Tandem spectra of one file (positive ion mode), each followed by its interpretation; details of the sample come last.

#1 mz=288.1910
55.0546 5 C4H7+
70.0651 1
72.0808 76 C4H10N+
86.0964 25 C5H12N+
87.0999 1
129.1022 100 C6H13N2O+
132.1020 20 C6H14NO2+
143.1177 9 C7H15N2O+
157.0973 21 C7H13N2O2+
163.0289 1
189.1233 19 C8H17N2O3+ loss of C5H9NO
ID: C13H26N3O4+; most likely C13H25N3O4 as [M+H]+. No structure assigned. Class: Carboxylic acids and derivatives. Confidence 0.98. RT 3.0 min.
Chance of each structure for C13H25N3O4 [M+H]+: Gly-Val-Leu, CC(C)CC(NC(=O)C(NC(=O)CN)C(C)C)C(=O)O, p=0.32 | Gly-Val-Ile, CCC(C)C(NC(=O)C(NC(=O)CN)C(C)C)C(=O)O, p=0.07 | other, p=0.61

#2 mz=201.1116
57.0338 8 C3H5O+
79.0543 5 C6H7+
81.0699 39 C6H9+
85.0284 21 C4H5O2+
85.0648 4 C5H9O+
109.0648 17 C7H9O+ loss of C3H8O3
115.0866 5
127.0753 100 C7H11O2+ loss of C3H6O2
128.9507 8
146.9612 3
155.9746 4
160.0347 4
161.0294 11
201.1120 67 precursor
ID: The ion is C10H17O4+. Confidence 0.99. RT 3.1 min.

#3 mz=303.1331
86.0963 7 C5H12N+
114.0551 3
116.0705 3
143.1180 5
159.0917 11 C10H11N2+
161.0705 3
226.0861 12 C14H12NO2+ loss of C2H7NO2
228.0888 13 C13H12N2O2+•
240.1018 4 C15H14NO2+ loss of CH5NO2
243.1126 100 C14H15N2O2+ loss of C2H4O2
256.1164 4
257.1284 6 C15H17N2O2+ loss of CH2O2
285.1231 36 C16H17N2O3+ loss of H2O
303.1372 3 precursor
ID: C16H19N2O4+; most likely C16H18N2O4 as [M+H]+. No structure assigned. Confidence 0.96. RT 3.2 min.
Chance of each structure for C16H18N2O4 [M+H]+: C=CC1=C(C)C(=O)NC1=CC1=C(C)C(CCC(=O)O)C(=O)N1, p=0.11 | C=CC1=C(C)C(=CC2=C(C)C(CCC(=O)O)C(=O)N2)NC1=O, p=0.07 | other, p=0.82

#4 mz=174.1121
57.0338 10 C3H5O+
58.0654 17 C3H8N+
71.0491 8 C4H7O+
72.0808 100 C4H10N+
84.0150 5
99.0439 4 C5H7O2+ loss of C3H9NO
104.0706 25 C4H10NO2+ loss of C4H6O
112.0280 74
118.0862 51 C5H12NO2+ loss of C3H4O
121.0333 7
128.1070 32 C7H14NO+ loss of CH2O2
133.9264 4
150.0141 12
151.9373 9
ID: C8H16NO3+; most likely C8H15NO3 as [M+H]+. No structure assigned. Class: Carboxylic acids and derivatives. Confidence 0.98. RT 3.2 min.

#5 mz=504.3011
74.0600 19 C3H8NO+
86.0964 35 C5H12N+
89.0597 50 C4H9O2+
101.0711 8 C4H9N2O+
131.0813 11 C5H11N2O2+
132.1019 24 C6H14NO2+
133.0859 41 C6H13O3+
159.0766 57 C6H11N2O3+
177.1119 6 C8H17O4+
187.1441 100 C9H19N2O2+
189.1234 23 C8H17N2O3+
215.1393 40 C10H19N2O3+
272.1600 6 C12H22N3O4+
290.1712 14 C12H24N3O5+
ID: C22H42N5O8+; most likely C22H41N5O8 as [M+H]+. No structure assigned. Confidence 0.99. RT 3.2 min.

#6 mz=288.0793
117.0573 23 C8H7N+•
125.0165 1
127.0324 4
153.0117 4
171.0222 11 C6H7N2O2S+
228.0588 20 C12H10N3S+ loss of C2H4O2
237.0905 2
242.0741 2
270.0693 100 C14H12N3OS+ loss of H2O
288.0798 67 precursor
ID: C14H14N3O2S+; most likely C14H13N3O2S as [M+H]+. No structure assigned. Confidence 1.00. RT 3.3 min.

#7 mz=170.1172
55.0545 22 C4H7+
67.0543 21 C5H7+
79.0542 27 C6H7+ loss of C3H9NO2
83.0854 52 C6H11+ loss of C3H5NO2
93.0698 18 C7H9+ loss of C2H7NO2
97.1011 97 C7H13+ loss of C2H3NO2
107.0854 94 C8H11+ loss of CH5NO2
124.1120 53 C8H14N+ loss of CH2O2
125.0960 100 C8H13O+ loss of CH3NO
135.0803 49 C9H11O+ loss of H2O + NH3
142.1226 41 C8H16NO+ loss of CO
152.1068 20 C9H14NO+ loss of H2O
153.0909 25 C9H13O2+ loss of NH3
170.1175 84 precursor
ID: The ion is C9H16NO2+. Confidence 1.00. RT 3.3 min.

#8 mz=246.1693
69.0702 3
72.0807 5 C4H10N+
84.0809 1
86.0964 68 C5H12N+
87.0996 7
132.1018 15 C6H14NO2+
133.1057 1
149.0122 2
182.1539 87 C11H20NO+ loss of CH2O2 + H2O
200.1643 100 C11H22NO2+ loss of CH2O2
222.9923 4
228.1584 3
246.1689 1 precursor
ID: The ion is C12H24NO4+. Class: Carboxylic acids and derivatives. Confidence 1.00. RT 3.3 min.

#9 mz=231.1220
55.0546 11 C4H7+
57.0338 13 C3H5O+
69.0700 12 C5H9+
83.0855 100 C6H11+
93.0699 5 C7H9+
95.0853 5 C7H11+
111.0804 68 C7H11O+
129.0908 15 C7H13O2+
139.0753 13 C8H11O2+ loss of C3H8O3
149.0118 5
157.0859 41 C8H13O3+ loss of C3H6O2
175.0964 75 C8H15O4+ loss of C3H4O
213.1118 28 C11H17O4+ loss of H2O
231.1224 35 precursor
ID: The ion is C11H19O5+. Confidence 0.99. RT 3.3 min.
Chance of each structure for C11H18O5 [M+H]+: 8-(oxiran-2-ylmethoxy)-8-oxooctanoic acid, O=C(O)CCCCCCC(=O)OCC1CO1, p=0.24 | O=C1CCCCCCC(=O)OC(CO)CO1 (in silico), p=0.03 | other, p=0.73

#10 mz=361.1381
178.0855 4
213.1025 4 C13H13N2O+
227.1170 6 C14H15N2O+
242.0817 7 C14H12NO3+
243.0859 5 C11H15O6+
255.1126 30 C15H15N2O2+
269.1357 14
273.1231 100 C15H17N2O3+ loss of C3H4O3
283.1074 41 C16H15N2O3+ loss of C2H6O3
296.0912 6 C17H14NO4+ loss of CH7NO2
301.1182 54 C16H17N2O4+ loss of C2H4O2
315.1357 4
333.1471 6
342.0971 11
ID: C18H21N2O6+; most likely C18H20N2O6 as [M+H]+. No structure assigned. Confidence 0.93. RT 3.3 min.
Chance of each structure for C18H20N2O6 [M+H]+: CC1=C(CCC(=O)O)C(=Cc2[nH]c(C=O)c(C)c2CCC(=O)O)NC1=O (in silico), p=0.09 | Cc1c(-c2[nH]c(C=O)c(CCC(=O)O)c2C)[nH]c(C=O)c1CCC(=O)O (in silico), p=0.03 | Cc1c(C=O)[nH]c(-c2[nH]c(C=O)c(C)c2CCC(=O)O)c1CCC(=O)O (in silico), p=0.03 | other, p=0.85

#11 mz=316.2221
70.0652 4
86.0964 71 C5H12N+
132.1020 5 C6H14NO2+
157.1336 100 C8H17N2O+
185.1282 12 C9H17N2O2+
245.1864 4 C12H25N2O3+ loss of C3H5NO
ID: C15H30N3O4+; most likely C15H29N3O4 as [M+H]+. No structure assigned. Confidence 0.99. RT 3.4 min.
Chance of each structure for C15H29N3O4 [M+H]+: Ala-Ile-Ile, CCC(C)C(NC(=O)C(NC(=O)C(C)N)C(C)CC)C(=O)O, p=0.08 | Ala-Ile-Leu, CCC(C)C(NC(=O)C(C)N)C(=O)NC(CC(C)C)C(=O)O, p=0.06 | Ala-Leu-Ile, CCC(C)C(NC(=O)C(CC(C)C)NC(=O)C(C)N)C(=O)O, p=0.05 | Ala-Leu-Leu, CC(C)CC(NC(=O)C(CC(C)C)NC(=O)C(C)N)C(=O)O, p=0.03 | other, p=0.78

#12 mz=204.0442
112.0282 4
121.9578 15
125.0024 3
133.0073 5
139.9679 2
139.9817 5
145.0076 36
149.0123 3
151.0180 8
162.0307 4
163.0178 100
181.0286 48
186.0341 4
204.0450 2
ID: The ion is C14H6NO+. Possibly formed in the source. Confidence 0.93. RT 3.4 min.

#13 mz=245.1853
55.0546 5 C4H7+
72.0808 100 C4H10N+
86.0964 28 C5H12N+
121.1011 2
146.1175 68 C7H16NO2+ loss of C5H9NO
149.0120 2
170.1176 2
185.1644 2
245.1875 3 precursor
ID: The ion is C12H25N2O3+. Class: Carboxylic acids and derivatives. Confidence 1.00. RT 3.4 min.

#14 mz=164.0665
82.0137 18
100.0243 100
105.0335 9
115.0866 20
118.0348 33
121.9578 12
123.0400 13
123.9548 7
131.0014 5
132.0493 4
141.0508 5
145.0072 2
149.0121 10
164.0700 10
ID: Not annotated. RT 3.5 min.

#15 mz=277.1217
123.0235 4
135.0231 15
153.0338 9
193.0762 5
203.0846 12 C16H11+ loss of C3H6O2
215.0856 8 C17H11+ loss of C2H6O2
219.0795 6 C16H11O+ loss of C3H6O
221.0961 100 C16H13O+ loss of C3H4O
233.0962 34 C17H13O+ loss of C2H4O
241.1019 9 C19H13+ loss of 2 H2O
244.1125 4
247.1118 40 C18H15O+ loss of CH2O
259.1118 76 C19H15O+ loss of H2O
277.1222 72 precursor
ID: Ion formula probably C19H17O2+. Confidence 0.56. RT 3.6 min.

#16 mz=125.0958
55.0182 9 C3H3O+ loss of C5H10
55.0546 57 C4H7+ loss of C4H6O
65.0387 8 C5H5+ loss of C3H8O
67.0543 11 C5H7+ loss of C3H6O
69.0700 16 C5H9+ loss of C3H4O
79.0542 24 C6H7+ loss of C2H6O
81.0143 7
81.0699 33 C6H9+ loss of C2H4O
83.0491 8 C5H7O+ loss of C3H6
83.0855 8 C6H11+ loss of C2H2O
97.1011 32 C7H13+ loss of CO
107.0855 23 C8H11+ loss of H2O
111.0440 20
125.0961 100 precursor
ID: The ion is C8H13O+. Confidence 1.00. RT 3.6 min.

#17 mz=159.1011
58.0654 6
81.0698 8 C6H9+ loss of C2H6O3
95.0855 9 C7H11+ loss of CH2O2 + H2O
97.0647 100 C6H9O+ loss of C2H6O2
104.0362 41
106.9919 9
113.0415 32
116.0460 7
117.9595 10
123.0802 8 C8H11O+ loss of 2 H2O
125.0023 15
127.0522 14
135.0230 9
141.0909 63 C8H13O2+ loss of H2O
ID: C8H15O3+; most likely C8H14O3 as [M+H]+. No structure assigned. Confidence 0.93. RT 3.6 min.

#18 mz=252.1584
86.0964 5 C5H12N+
104.1068 8 C5H14NO+
136.0616 4
206.1538 27 C13H20NO+ loss of CH2O2
211.1437 3
214.0456 3
234.1487 65 C14H20NO2+ loss of H2O
240.0602 4
252.1596 100 precursor
ID: C14H22NO3+; most likely C14H21NO3 as [M+H]+. No structure assigned. Confidence 0.91. RT 3.6 min.

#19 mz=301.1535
55.0183 1
94.0649 3
122.0600 20 C7H8NO+
179.0936 1
180.1018 100 C10H14NO2+
187.0159 1
226.0735 6
229.0968 6 C13H13N2O2+ loss of C4H8O
240.0896 3
241.0970 37 C14H13N2O2+ loss of C3H8O
255.1122 17 C15H15N2O2+ loss of C2H6O
256.0956 2
283.1076 12
301.1564 7 precursor
ID: The ion is C17H21N2O3+. Confidence 0.98. RT 3.6 min.

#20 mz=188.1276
55.0545 2
71.0492 16 C4H7O+
72.0808 100 C4H10N+
88.0216 2
104.0706 2
113.9636 7
116.9632 6
118.0862 61 C5H12NO2+ loss of C4H6O
131.9741 2
134.9737 3
142.1226 12 C8H16NO+ loss of CH2O2
146.9739 2
164.9845 34
170.1171 2
ID: C9H18NO3+; most likely C9H17NO3 as [M+H]+. No structure assigned. Class: Carboxylic acids and derivatives. Confidence 0.96. RT 3.7 min.
Chance of each structure for C9H17NO3 [M+H]+: 2-(butanoylamino)pentanoic acid, CCCC(=O)NC(CCC)C(=O)O, p=0.06 | 3-methyl-2-(2-methylpropanoylamino)butanoic acid, CC(C)C(=O)NC(C(=O)O)C(C)C, p=0.06 | Val-C4:0, CCCC(=O)NC(C(=O)O)C(C)C (in silico), p=0.04 | other, p=0.84

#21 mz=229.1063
113.9636 21
123.0440 53 C7H7O2+
125.0597 17 C7H9O2+
140.0467 69 C7H8O3+•
153.0546 38 C8H9O3+ loss of C3H8O2
154.9814 18
155.0295 16
155.0702 100 C8H11O3+ loss of C3H6O2
164.9844 85
165.0911 16 C10H13O2+ loss of CH2O2 + H2O
181.0861 18 C10H13O3+ loss of CH4O2
188.0004 32
199.0079 30
209.0598 85
ID: C11H17O5+; most likely C11H16O5 as [M+H]+. No structure assigned. Confidence 0.99. RT 3.7 min.
Chance of each structure for C11H16O5 [M+H]+: 3-(2,6-dimethoxyphenoxy)propane-1,2-diol, COc1cccc(OC)c1OCC(O)CO, p=0.48 | 3-(2,3-dimethoxyphenoxy)propane-1,2-diol, COc1cccc(OCC(O)CO)c1OC, p=0.05 | other, p=0.47

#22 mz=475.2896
70.0652 59 C4H8N+
72.0808 10 C4H10N+
86.0963 1
120.0808 20 C8H10N+
183.1493 3
206.0815 1
217.1331 1
219.1491 14 C13H19N2O+
229.1545 100 C11H21N2O3+
247.1446 2
376.2238 1
ID: The ion is C25H39N4O5+. Class: Polypeptides. Confidence 1.00. RT 3.8 min.

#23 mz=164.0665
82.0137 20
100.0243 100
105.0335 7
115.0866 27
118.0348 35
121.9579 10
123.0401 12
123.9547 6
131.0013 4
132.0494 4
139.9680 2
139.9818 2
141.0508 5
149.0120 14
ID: No annotation. RT 3.8 min.

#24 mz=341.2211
84.0807 11 C5H10N+
86.0964 100 C5H12N+
91.0542 33 C7H7+
112.0760 3
120.0806 3
146.0962 3
231.1491 7 C14H19N2O+
233.1647 84 C14H21N2O+
249.1593 9 C14H21N2O2+ loss of C7H8
341.2244 8 precursor
ID: The ion is C21H29N2O2+. Confidence 1.00. RT 3.8 min.

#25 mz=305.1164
95.0856 1
113.0594 3
149.0127 1
180.1020 8
231.0560 1
231.0801 18 C17H11O+ loss of C3H6O2
248.1053 2
249.0909 100 C17H13O2+ loss of C3H4O
251.0860 4 C20H11+ loss of 3 H2O
257.0959 16 C19H13O+ loss of CH4O2
269.0670 1
269.0961 36 C20H13O+ loss of 2 H2O
287.1067 69 C20H15O2+ loss of H2O
305.1169 34 precursor
ID: The ion is best explained as C20H17O3+. RT 3.9 min.

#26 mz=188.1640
57.0702 11 C4H9+
71.0856 12 C5H11+
76.0393 15 C2H6NO2+
88.0215 1
113.9636 5
116.9637 4
134.9738 3
142.1590 100 C9H20N+ loss of CH2O2
146.0600 3
160.0754 5
164.9845 27
166.0291 2
188.1644 71 precursor
ID: C10H22NO2+; most likely C10H21NO2 as [M+H]+. No structure assigned. Class: Carboxylic acids and derivatives. Confidence 0.99. RT 4.0 min.
Chance of each structure for C10H21NO2 [M+H]+: 2-(octylamino)acetic acid, CCCCCCCCNCC(=O)O, p=0.24 | other, p=0.76

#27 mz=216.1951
86.0602 4
100.0756 8 C5H10NO+
109.1015 3
133.9269 23
134.9542 2
151.9378 42
152.0711 3
152.9646 4
169.9493 3
174.9537 6
175.0654 4
193.0764 16
198.1852 100 C12H24NO+ loss of H2O
216.1957 54 precursor
ID: C12H26NO2+; most likely C12H25NO2 as [M+H]+. No structure assigned. Confidence 0.92. RT 4.1 min.

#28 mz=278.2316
57.0703 1
58.0654 3 C3H8N+
74.0600 2 C3H8NO+
86.0599 4 C4H8NO+
88.0754 2 C4H10NO+
104.0706 2 C4H10NO2+
118.0858 1
162.1128 1
166.1075 5 C6H16NO4+
186.1852 26 C11H24NO+ loss of C3H8O3
193.0763 2
230.2115 10 C13H28NO2+ loss of CH4O2
260.2227 1 C14H30NO3+ loss of H2O
278.2324 100 precursor
ID: C14H32NO4+; most likely C14H31NO4 as [M+H]+. No structure assigned. Class: Organonitrogen compounds. Confidence 0.92. RT 4.1 min.
Chance of each structure for C14H31NO4 [M+H]+: CCCCCCCC[N+]([O-])(CCO)CCOCCO (in silico), p=0.18 | 3-[2,3-dihydroxypropyl(octyl)amino]propane-1,2-diol, CCCCCCCCN(CC(O)CO)CC(O)CO, p=0.04 | other, p=0.78

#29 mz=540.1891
106.0651 100 C7H8N+
160.0426 13 C6H10NO2S+
163.0867 3
164.0706 5 C9H10NO2+
173.0710 3
191.0813 4 C10H11N2O2+
201.0656 10
203.0813 3
231.0765 3
259.0707 5
279.1126 3
306.1236 3
333.0899 10
364.1284 8
ID: C26H30N5O6S+; most likely C26H29N5O6S as [M+H]+. No structure assigned. Class: Peptidomimetics. Confidence 0.97. RT 4.1 min.

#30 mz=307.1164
99.0441 21 C5H7O2+
159.0806 30 C11H11O+
173.0960 25 C12H13O+
187.0753 34 C12H11O2+
201.0908 45 C13H13O2+
215.0701 19 C13H11O3+ loss of C3H8O3
219.1015 23 C13H15O3+ loss of C3H4O3
229.0858 26 C14H13O3+ loss of C2H6O3
233.1173 8 C14H17O3+ loss of C2H2O3
246.0887 12 C14H14O4+•
247.0963 22 C14H15O4+ loss of C2H4O2
257.0808 21 C15H13O4+ loss of CH6O2
261.1123 31 C15H17O4+ loss of CH2O2
275.0911 100 C15H15O5+ loss of CH4O
ID: C16H19O6+; most likely C16H18O6 as [M+H]+. No structure assigned. Confidence 0.82. RT 4.1 min.

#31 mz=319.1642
124.0757 6 C7H10NO+
148.0756 100 C9H10NO+
149.0838 3
150.0916 2
166.0862 94 C9H12NO2+
176.0712 2
177.1638 2
178.0862 4
194.0811 73 C10H12NO3+
231.1495 6 C14H19N2O+ loss of C3H4O3
259.1441 5 C15H19N2O2+ loss of C2H4O2
273.1595 21 C16H21N2O2+ loss of CH2O2
283.1437 2
301.1543 4 C17H21N2O3+ loss of H2O
ID: C17H23N2O4+; most likely C17H22N2O4 as [M+H]+. No structure assigned. Confidence 0.95. RT 4.1 min.

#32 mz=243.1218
71.0494 5 C4H7O+
81.0701 11 C6H9+
86.0966 5
107.0491 19 C7H7O+
109.0648 16 C7H9O+
137.0598 52 C8H9O2+
151.1117 9 C10H15O+ loss of C2H4O4
154.0624 100 C8H10O3+•
166.0628 30 C9H10O3+•
167.0703 58 C9H11O3+ loss of C3H8O2
169.0860 65 C9H13O3+ loss of C3H6O2
179.1062 17 C11H15O2+ loss of CH2O2 + H2O
195.1015 13 C11H15O3+ loss of CH4O2
224.2011 10
ID: C12H19O5+; most likely C12H18O5 as [M+H]+. No structure assigned. Confidence 0.99. RT 4.2 min.
Chance of each structure for C12H18O5 [M+H]+: COc1cc(C)cc(OC)c1OCC(O)CO (in silico), p=0.12 | 3-(2,5-dimethoxy-4-methylphenoxy)propane-1,2-diol, COc1cc(OCC(O)CO)c(OC)cc1C, p=0.03 | other, p=0.85

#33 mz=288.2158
95.0856 1
149.0125 1
189.1637 2
204.9823 1
222.9932 3
223.9939 1
224.2008 100 C14H26NO+ loss of CH2O2 + H2O
224.9908 3
226.2181 1
242.2111 80 C14H28NO2+ loss of CH2O2
252.2328 2
270.2421 5
288.2191 2 precursor
ID: The ion is C15H30NO4+. Class: Carboxylic acids and derivatives. Confidence 1.00. RT 4.2 min.

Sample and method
Organism or sample type: Felis margarita
Instrument: Q Exactive
Material: feces
Extract: 50% methanol
Method: LC-MS/MS, Q Exactive, DDA
Title: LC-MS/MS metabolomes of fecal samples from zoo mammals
